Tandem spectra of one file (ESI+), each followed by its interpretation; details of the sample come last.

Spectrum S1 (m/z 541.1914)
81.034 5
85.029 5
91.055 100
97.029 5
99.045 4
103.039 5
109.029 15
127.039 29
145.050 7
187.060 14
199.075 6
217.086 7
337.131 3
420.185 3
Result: Ion formula probably C25H33O13+. RT 5.1 min.
Assigned peaks: 217.086: C13H13O3+; 199.075: C13H11O2+; 187.060: C8H11O5+; 145.050: C6H9O4+; 127.039: C6H7O3+; 109.029: C6H5O2+; 103.039: C4H7O3+; 97.029: C5H5O2+; 91.055: C7H7+; 85.029: C4H5O2+; 81.034: C5H5O+

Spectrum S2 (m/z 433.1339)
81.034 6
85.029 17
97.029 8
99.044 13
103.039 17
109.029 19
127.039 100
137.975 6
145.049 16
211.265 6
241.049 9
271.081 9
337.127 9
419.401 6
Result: C18H25O12+; most likely C18H24O12 as [M+H]+. No structure assigned. Class: Saccharolipids. RT 5.1 min.
Assigned peaks: 271.081: C12H15O7+; 145.049: C6H9O4+; 127.039: C6H7O3+; 109.029: C6H5O2+; 103.039: C4H7O3+; 99.044: C5H7O2+; 97.029: C5H5O2+; 85.029: C4H5O2+; 81.034: C5H5O+
Structure candidates for C18H24O12 [M+H]+, most likely first: 30% Licoagroside B, Cc1occc(=O)c1OC1OC(COC(=O)CC(C)(O)CC(=O)O)C(O)C(O)C1O; 70% other

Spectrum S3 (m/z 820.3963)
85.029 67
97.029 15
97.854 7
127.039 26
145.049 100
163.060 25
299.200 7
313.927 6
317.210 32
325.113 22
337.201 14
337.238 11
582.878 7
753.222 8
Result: C38H62NO18+; most likely C38H58O18 as [M+NH4]+. No structure assigned. RT 5.5 min.
Assigned peaks: 337.238: C20H33O4+; 337.201: C19H29O5+; 325.113: C12H21O10+; 317.210: C20H29O3+; 299.200: C20H27O2+; 163.060: C6H11O5+; 145.049: C6H9O4+; 127.039: C6H7O3+; 97.029: C5H5O2+; 85.029: C4H5O2+
Structure candidates for C38H58O18 [M+NH4]+, most likely first: 10% C=C1CC23CCC4C(C)(C(=O)O)CCCC45CC(CC1(OC1OC(CO)C(O)C(OC4OC(CO)C(O)C(O)C4O)C1OC1OC(CO)C(O)C(O)C1O)C2)C35; 90% other

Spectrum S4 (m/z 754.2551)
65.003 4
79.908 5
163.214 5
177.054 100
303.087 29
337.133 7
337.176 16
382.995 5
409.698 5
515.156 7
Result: C34H44NO18+; most likely C34H40O18 as [M+NH4]+. No structure assigned. RT 5.6 min.
Assigned peaks: 515.156: C26H27O11+; 382.995: C7H11O18+; 303.087: C16H15O6+; 177.054: C10H9O3+
Structure candidates for C34H40O18 [M+NH4]+, most likely first: 30% COc1cc(C=CC(=O)OCC2OC(CO)(OC3OC(COC(C)=O)C(O)C(O)C3O)C(OC(=O)C=Cc3ccc(O)c(OC)c3)C2O)ccc1O; 21% Smilaside b, COc1cc(C=CC(=O)OCC2OC(CO)(OC3OC(CO)C(O)C(O)C3OC(C)=O)C(OC(=O)C=Cc3ccc(O)c(OC)c3)C2O)ccc1O; 6% COc1cc(C=CC(=O)OCC2(OC3OC(CO)C(O)C(O)C3OC(C)=O)OC(CO)C(O)C2OC(=O)C=Cc2ccc(O)c(OC)c2)ccc1O; 43% other

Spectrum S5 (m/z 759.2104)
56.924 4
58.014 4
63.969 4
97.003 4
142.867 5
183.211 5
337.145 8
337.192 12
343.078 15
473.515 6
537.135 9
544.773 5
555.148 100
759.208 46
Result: The ion is C34H40NaO18+. RT 5.6 min.
Assigned peaks: 759.208: precursor; 537.135: C26H26NaO11+; 343.078: C16H16NaO7+; 337.145: C21H21O4+; 183.211: C13H27+

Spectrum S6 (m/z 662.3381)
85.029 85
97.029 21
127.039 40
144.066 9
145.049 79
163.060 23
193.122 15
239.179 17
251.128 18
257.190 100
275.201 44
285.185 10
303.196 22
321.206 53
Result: C31H52NO14+; most likely C31H48O14 as [M+NH4]+. No structure assigned. RT 5.7 min.
Assigned peaks: 321.206: C19H29O4+; 303.196: C19H27O3+; 285.185: C19H25O2+; 275.201: C18H27O2+; 257.190: C18H25O+; 251.128: C14H19O4+; 193.122: C12H17O2+; 163.060: C6H11O5+; 145.049: C6H9O4+; 127.039: C6H7O3+; 97.029: C5H5O2+; 85.029: C4H5O2+
Structure candidates for C31H48O14 [M+NH4]+, most likely first: 18% CC1(C(=O)OC2OC(CO)C(O)C(O)C2O)CCCC2(C)C3CCC4(OC5OC(CO)C(O)C(O)C5O)CC3(CCC12)CC4=O; 4% C=C1C2CCC3C4(C)CC(OC5OC(CO)C(O)C(O)C5OC5OC(CO)C(O)C(O)C5O)CC(C(=O)O)C4CCC3(C2)C1O; 78% other

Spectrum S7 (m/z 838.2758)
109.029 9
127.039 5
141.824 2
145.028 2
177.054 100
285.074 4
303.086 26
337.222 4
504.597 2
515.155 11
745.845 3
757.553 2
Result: Smiglaside C (Not validated), COc1cc(C=CC(=O)OCC2OC(CO)(OC3OC(COC(C)=O)C(OC(C)=O)C(O)C3OC(C)=O)C(OC(=O)C=Cc3ccc(O)c(OC)c3)C2O)ccc1O or a close isomer (C38H44O20, [M+NH4]+). Class: Carboxylic acids and derivatives. RT 6.2 min.
Assigned peaks: 515.155: C26H27O11+; 303.086: C16H15O6+; 177.054: C10H9O3+; 127.039: C6H7O3+; 109.029: C6H5O2+
Structure candidates for C38H44O20 [M+NH4]+, most likely first: 35% Smiglaside C (Not validated), COc1cc(C=CC(=O)OCC2OC(CO)(OC3OC(COC(C)=O)C(OC(C)=O)C(O)C3OC(C)=O)C(OC(=O)C=Cc3ccc(O)c(OC)c3)C2O)ccc1O; 3% COc1cc(C=CC(=O)OCC2OC(COC(C)=O)(OC3OC(COC(C)=O)C(O)C(O)C3O)C(OC(=O)C=Cc3ccc(O)c(OC)c3)C2OC(C)=O)ccc1O; 62% other

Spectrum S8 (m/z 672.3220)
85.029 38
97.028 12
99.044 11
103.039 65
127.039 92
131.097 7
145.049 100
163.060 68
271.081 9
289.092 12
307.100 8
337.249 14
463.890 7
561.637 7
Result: C32H50NO14+; most likely C32H46O14 as [M+NH4]+. No structure assigned. RT 6.5 min.
Assigned peaks: 289.092: C12H17O8+; 271.081: C12H15O7+; 163.060: C6H11O5+; 145.049: C6H9O4+; 127.039: C6H7O3+; 103.039: C4H7O3+; 99.044: C5H7O2+; 97.028: C5H5O2+; 85.029: C4H5O2+

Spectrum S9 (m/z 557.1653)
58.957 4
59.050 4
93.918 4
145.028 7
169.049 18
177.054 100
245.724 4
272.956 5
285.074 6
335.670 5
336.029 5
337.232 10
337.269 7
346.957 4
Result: The ion is C28H29O12+. RT 6.9 min.
Assigned peaks: 177.054: C10H9O3+; 169.049: C8H9O4+; 145.028: C9H5O2+

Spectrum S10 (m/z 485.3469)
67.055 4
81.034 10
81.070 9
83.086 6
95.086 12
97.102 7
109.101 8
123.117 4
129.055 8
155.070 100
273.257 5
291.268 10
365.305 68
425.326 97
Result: C27H49O7+; most likely C27H48O7 as [M+H]+. No structure assigned. RT 8.1 min.
Assigned peaks: 425.326: C25H45O5+ (C2H4O2 lost); 365.305: C23H41O3+; 291.268: C20H35O+; 273.257: C20H33+; 155.070: C8H11O3+; 129.055: C6H9O3+; 123.117: C9H15+; 109.101: C8H13+; 97.102: C7H13+; 95.086: C7H11+; 83.086: C6H11+; 81.070: C6H9+; 81.034: C5H5O+; 67.055: C5H7+

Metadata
Organism or sample type: Canistrum seidelianum
MS platform: Orbitrap Fusion
Setting: botanical garden, adult live plants
Material: flower
Study: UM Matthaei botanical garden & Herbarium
Tags: Plant peptides
